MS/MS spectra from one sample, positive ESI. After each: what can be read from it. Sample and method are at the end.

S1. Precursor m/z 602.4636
small (0-25%) at m/z 83.0491 [C5H7O+] 109.1012 133.1017 151.1002 171.1381 [C10H19O2+] 235.1013 283.2630 [C18H35O2+] 311.2953 [C20H39O2+] 327.2921 447.3473 472.6702 502.7839 590.5709.
large (25-100%) at m/z 101.0599 [C5H9O2+] 111.0441 [C6H7O2+] 129.0547 [C6H9O3+] 147.0654 [C6H11O4+] 215.1281 [C11H19O4+] 327.2531 [C19H35O4+].
Identity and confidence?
Ion C33H64NO8+, likely [M+NH4]+ of C33H60O8; structure open. (p = 0.93). Elutes at 12.2 min.
Possible structures for C33H60O8 [M+NH4]+ (probability): 11% CCCCC(CC)COC(=O)CCCCC(=O)OCC(C)(C)COC(=O)CCCCC(=O)OCC(CC)CCCC (in silico); 89% not listed

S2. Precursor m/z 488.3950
small (0-25%) at m/z 95.0855 [C7H11+] 101.0600 [C5H9O2+] 107.0855 [C8H11+] 109.1011 [C8H13+] 133.1012 [C10H13+] 219.1749 [C15H23O+] 239.2014 [C15H27O2+] 241.1804 [C14H25O3+] 247.1689 [C16H23O2+] 279.1946 297.2069 369.3002 [C22H41O4+] 407.3149 [C25H43O4+] 447.3463.
large (25-100%) at m/z 111.0442 [C6H7O2+] 111.1168 [C8H15+] 129.0547 [C6H9O3+] 147.0653 [C6H11O4+] 189.1637 [C14H21+] 207.1748 [C14H23O+] 259.1898 [C14H27O4+] 299.0621.
Identity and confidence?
Ion C27H54NO6+, likely [M+NH4]+ of C27H50O6; structure open. (p = 0.95). Elutes at 11.7 min.

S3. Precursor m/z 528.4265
small (0-25%) at m/z 81.0702 [C6H9+] 83.0858 [C6H11+] 93.0700 [C7H9+] 97.0649 [C6H9O+] 101.0599 105.0700 [C8H9+] 109.1014 [C8H13+] 111.0443 [C6H7O2+] 119.0859 [C9H11+] 121.1014 [C9H13+] 125.0962 [C8H13O+] 129.0548 [C6H9O3+] 147.0654 [C6H11O4+] 149.1329 [C11H17+] 153.1277 [C10H17O+] 155.0707 [C8H11O3+] 173.0811 [C8H13O4+] 191.1796 [C14H23+].
large (25-100%) at m/z 95.0857 [C7H11+] 107.0856 [C8H11+] 135.1169 [C10H15+] 285.2060 [C16H29O4+].
Best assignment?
The ion is C30H58NO6+. (p = 0.97). Elutes at 11.7 min.

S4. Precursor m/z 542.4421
small (0-25%) at m/z 93.0700 [C7H9+] 105.0701 [C8H9+] 107.0855 [C8H11+] 109.1014 [C8H13+] 119.0858 [C9H11+] 131.0858 [C10H11+] 133.1013 [C10H13+] 145.1015 [C11H13+] 147.1169 [C11H15+] 197.1905 [C13H25O+] 199.1693 [C12H23O2+] 205.1596 [C14H21O+] 225.1851 [C14H25O2+] 461.3617 [C29H49O4+] 493.3906 [C30H53O5+].
large (25-100%) at m/z 81.0702 [C6H9+] 95.0857 [C7H11+] 123.1170 [C9H15+] 161.1328 [C12H17+] 187.1483 [C14H19+] 189.1642 [C14H21+] 207.1746 [C14H23O+].
Best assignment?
Ion C31H60NO6+, likely [M+NH4]+ of C31H56O6; structure open. (p = 0.82). Elutes at 12.5 min.

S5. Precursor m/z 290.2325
small (0-25%) at m/z 83.0493 [C5H7O+] 97.0649 [C6H9O+] 101.0599 [C5H9O2+] 129.0547 [C6H9O3+] 147.0653 [C6H11O4+] 192.9106 194.1621 222.1570 248.9007 266.9106 273.2060.
large (25-100%) at m/z 111.0442 [C6H7O2+] 115.0755 [C6H11O2+] 143.0704 [C7H11O3+] 161.0811 [C7H13O4+].
Annotation?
Ion C15H32NO4+, likely [M+NH4]+ of C15H28O4; structure open. (p = 0.96). Elutes at 13.6 min.

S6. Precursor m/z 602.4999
small (0-25%) at m/z 83.0492 [C5H7O+] 89.0234 101.0597 [C5H9O2+] 102.0915 111.0442 [C6H7O2+] 127.0755 129.0548 [C6H9O3+] 171.1384 258.8314 318.3019 383.3173 403.2693.
large (25-100%) at m/z 155.0704 [C8H11O3+] 173.0810 [C8H13O4+] 285.2060 [C16H29O4+] 602.4997 [C34H68NO7+ (precursor)].
Which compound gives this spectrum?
Level 4: C34H68NO7+. Elutes at 13.0 min.

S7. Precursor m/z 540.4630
small (0-25%) at m/z 81.0700 [C6H9+] 83.0858 [C6H11+] 93.0699 [C7H9+] 97.0648 [C6H9O+] 97.1012 [C7H13+] 107.0857 [C8H11+] 111.0806 [C7H11O+] 111.1167 [C8H15+] 119.0858 [C9H11+] 121.1015 [C9H13+] 133.1012 [C10H13+] 137.0961 [C9H13O+] 147.1165 [C11H15+] 151.1486 [C11H19+] 210.1854 [C13H24NO+] 211.1700 [C13H23O2+] 229.1807 [C13H25O3+].
large (25-100%) at m/z 95.0856 [C7H11+] 109.1013 [C8H13+] 175.1484 [C13H19+] 193.1589 [C13H21O+] 228.1961 [C13H26NO2+].
What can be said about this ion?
Tentative composition C32H62NO5+. (p = 0.76). Elutes at 12.5 min.

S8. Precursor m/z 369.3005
small (0-25%) at m/z 81.0704 83.0492 [C5H7O+] 83.0857 90.9369 95.0854 121.1017 123.9917 131.1070 135.1167 221.1539.
large (25-100%) at m/z 101.0598 [C5H9O2+] 111.0442 [C6H7O2+] 111.1170 [C8H15+] 129.0547 [C6H9O3+] 147.0653 [C6H11O4+].
What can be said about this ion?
The ion is C22H41O4+. Likely class: Fatty Acyls. (p = 0.98) Co-elutes with S2, which gives this ion as a fragment: possibly formed in the source. Elutes at 11.7 min.

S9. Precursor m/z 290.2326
small (0-25%) at m/z 83.0493 97.0649 101.0599 [C5H9O2+] 129.0547 [C6H9O3+] 147.0653 [C6H11O4+] 192.9109 248.9006.
large (25-100%) at m/z 111.0442 [C6H7O2+] 115.0755 [C6H11O2+] 143.0704 [C7H11O3+] 161.0811 [C7H13O4+].
Annotation?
The ion is C15H32NO4+. (p = 0.98). Elutes at 14.3 min.

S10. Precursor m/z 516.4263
small (0-25%) at m/z 111.1170 [C8H15+] 119.0854 [C9H11+] 121.1011 [C9H13+] 123.1168 [C9H15+] 133.1014 [C10H13+] 141.1276 [C9H17O+] 147.1171 [C11H15+] 155.1069 [C9H15O2+] 155.1431 [C10H19O+] 161.1327 [C12H17+] 165.1277 [C11H17O+] 173.1174 [C9H17O3+].
large (25-100%) at m/z 81.0701 [C6H9+] 83.0857 [C6H11+] 95.0856 [C7H11+] 97.1013 [C7H13+] 109.1013 [C8H13+] 245.2265 [C18H29+] 263.2370 [C18H31O+] 281.2475 [C18H33O2+] 299.2579 [C18H35O3+] 313.2737 [C19H37O3+].
Annotation?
Ion C29H58NO6+, likely [M+NH4]+ of C29H54O6; structure open. (p = 0.97). Elutes at 12.4 min.

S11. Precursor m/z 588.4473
small (0-25%) at m/z 83.0493 101.0598 [C5H9O2+] 111.0442 [C6H7O2+] 129.0547 [C6H9O3+] 147.0654 [C6H11O4+] 183.1020 201.1123 [C10H17O4+] 221.1540.
large (25-100%) at m/z 313.2372 [C18H33O4+].
Best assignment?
The ion is C32H62NO8+. (p = 0.98). Elutes at 12.0 min.

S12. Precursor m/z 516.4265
small (0-25%) at m/z 81.0702 [C6H9+] 93.0699 [C7H9+] 95.0856 [C7H11+] 105.0701 [C8H9+] 107.0857 [C8H11+] 109.1013 [C8H13+] 119.0856 [C9H11+] 125.0962 129.0552 131.0856 [C10H11+] 133.1016 145.1014 [C11H13+] 159.1171 [C12H15+] 189.1635 [C14H21+] 199.1693 [C12H23O2+] 204.1748 219.1752 [C15H23O+] 236.2005 [C15H26NO+] 516.4265 [C29H58NO6+ (precursor)].
large (25-100%) at m/z 111.1170 [C8H15+] 161.1327 [C12H17+] 187.1483 [C14H19+].
Identity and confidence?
Tentative composition C29H58NO6+. Another ion of the same compound would help confirm this. (p = 0.60). Elutes at 12.0 min.

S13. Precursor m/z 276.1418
small (0-25%) at m/z 135.9978 137.0057 [C7H5OS+] 178.0321.
large (25-100%) at m/z 83.0858 [C6H11+] 152.0167 [C7H6NOS+] 164.0167 [C8H6NOS+] 276.1420 [C16H22NOS+ (precursor)].
What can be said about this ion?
Ion C16H22NOS+; neutral C16H21NOS, RDBE 7; structure open. Elutes at 12.6 min.

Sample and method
Source given for the study: environmental samples
Acquired on: Q Exactive
Extract: solid-phase extraction (PPL)
Material: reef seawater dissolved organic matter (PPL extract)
Setting: coral reef, Moorea
Title: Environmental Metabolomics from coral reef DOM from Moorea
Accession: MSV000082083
